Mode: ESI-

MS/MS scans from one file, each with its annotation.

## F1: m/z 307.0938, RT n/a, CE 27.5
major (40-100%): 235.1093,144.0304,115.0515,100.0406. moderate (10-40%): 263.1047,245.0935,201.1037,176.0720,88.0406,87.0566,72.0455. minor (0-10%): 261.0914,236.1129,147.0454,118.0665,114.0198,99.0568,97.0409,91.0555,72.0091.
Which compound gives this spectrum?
Composition C14H15N2O6-; not identified further. Likely class: Carboxylic acids and derivatives.

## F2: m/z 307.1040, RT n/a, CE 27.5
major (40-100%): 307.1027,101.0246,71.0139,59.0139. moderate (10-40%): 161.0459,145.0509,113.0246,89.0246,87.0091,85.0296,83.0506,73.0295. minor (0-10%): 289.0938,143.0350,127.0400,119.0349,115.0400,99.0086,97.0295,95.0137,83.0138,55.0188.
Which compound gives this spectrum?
Fragment formulas: 101.0246 C4H5O3-, 71.0139 C3H3O2-, 59.0139 C2H3O2-. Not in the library, but it fragments like Trehalose (OCC1OC(OC2OC(CO)C(O)C(O)C2O)C(O)C(O)C1O) offset by -34.0055 = -H2O2. Likely C12H20O9, observed as [M-H]-. Reads as H2O2 fewer. Treat the relationship as a lead only.

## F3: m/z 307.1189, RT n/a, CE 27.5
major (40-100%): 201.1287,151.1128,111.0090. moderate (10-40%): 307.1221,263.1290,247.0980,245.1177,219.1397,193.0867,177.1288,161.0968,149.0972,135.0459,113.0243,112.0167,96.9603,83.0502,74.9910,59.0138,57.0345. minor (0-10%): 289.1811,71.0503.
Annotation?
Composition C16H19O6-; not identified further.

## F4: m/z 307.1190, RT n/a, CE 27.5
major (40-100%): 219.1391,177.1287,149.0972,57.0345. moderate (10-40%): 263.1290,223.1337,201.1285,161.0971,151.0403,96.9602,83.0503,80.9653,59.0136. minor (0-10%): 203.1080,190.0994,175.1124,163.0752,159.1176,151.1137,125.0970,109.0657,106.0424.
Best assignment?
Likely formula C16H20O6 ([M-H]-, ion C16H19O6-).

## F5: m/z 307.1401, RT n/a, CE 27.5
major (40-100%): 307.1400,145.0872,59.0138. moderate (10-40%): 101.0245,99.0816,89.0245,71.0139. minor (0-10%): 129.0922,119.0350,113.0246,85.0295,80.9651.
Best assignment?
Main product ions: 145.0872 C7H13O3-, 59.0138 C2H3O2-. Composition C13H23O8-; not identified further. Likely class: Fatty Acyls.

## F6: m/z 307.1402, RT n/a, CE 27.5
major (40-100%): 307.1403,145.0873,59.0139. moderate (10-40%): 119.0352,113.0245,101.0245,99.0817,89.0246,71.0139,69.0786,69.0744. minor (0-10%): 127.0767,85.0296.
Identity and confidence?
Peaks explained: 145.0873 C7H13O3-, 99.0817 C6H11O-, 59.0139 C2H3O2-. Likely formula C13H24O8 ([M-H]-, ion C13H23O8-). Likely class: Fatty Acyls.

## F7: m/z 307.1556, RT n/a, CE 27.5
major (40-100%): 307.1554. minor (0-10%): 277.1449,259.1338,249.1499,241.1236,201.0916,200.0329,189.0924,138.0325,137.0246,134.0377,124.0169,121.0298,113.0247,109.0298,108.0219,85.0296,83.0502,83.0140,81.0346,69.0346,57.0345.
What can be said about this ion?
Peaks explained: 277.1449 C16H21O4-, 259.1338 C16H19O3-, 189.0924 C12H13O2-, 113.0247 C5H5O3-, 109.0298 C6H5O2-, 57.0345 C3H5O-. Likely formula C17H24O5 ([M-H]-, ion C17H23O5-).

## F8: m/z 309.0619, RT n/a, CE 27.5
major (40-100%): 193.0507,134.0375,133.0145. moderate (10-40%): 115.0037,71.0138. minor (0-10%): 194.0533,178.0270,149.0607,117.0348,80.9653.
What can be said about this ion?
Losses: C10H8O3 (a feruloyl unit) to 133.0145. C14H14O8, seen as [M-H]-. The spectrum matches feruloyl malate, COc1cc(C=CC(=O)OC(CC(=O)O)C(=O)O)ccc1O (MSI level 2). No standard was run, so an isomer is possible.

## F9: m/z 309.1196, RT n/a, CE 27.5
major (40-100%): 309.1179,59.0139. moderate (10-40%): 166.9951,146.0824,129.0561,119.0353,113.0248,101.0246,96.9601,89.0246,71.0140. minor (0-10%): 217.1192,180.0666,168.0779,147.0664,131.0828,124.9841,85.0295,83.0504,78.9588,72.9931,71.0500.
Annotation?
Peaks explained: 89.0246 C3H5O3-, 59.0139 C2H3O2-. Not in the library, but it fragments like Trehalose (OCC1OC(OC2OC(CO)C(O)C(O)C2O)C(O)C(O)C1O) offset by -31.9898 = -O2. So [M-H]- of C12H22O9. The formula is firmer than the structure.

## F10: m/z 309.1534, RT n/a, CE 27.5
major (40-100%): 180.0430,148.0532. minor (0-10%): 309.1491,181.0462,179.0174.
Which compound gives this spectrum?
No confident match or formula.

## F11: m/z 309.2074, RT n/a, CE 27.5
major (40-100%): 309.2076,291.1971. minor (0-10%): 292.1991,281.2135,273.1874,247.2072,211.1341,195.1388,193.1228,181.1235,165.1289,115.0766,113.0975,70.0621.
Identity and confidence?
Likely formula C18H30O4 ([M-H]-, ion C18H29O4-).

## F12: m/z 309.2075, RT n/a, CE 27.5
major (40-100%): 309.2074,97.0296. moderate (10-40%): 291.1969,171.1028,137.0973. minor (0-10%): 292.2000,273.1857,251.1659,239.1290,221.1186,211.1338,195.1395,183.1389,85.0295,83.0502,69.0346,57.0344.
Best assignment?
Composition C18H29O4-; not identified further.
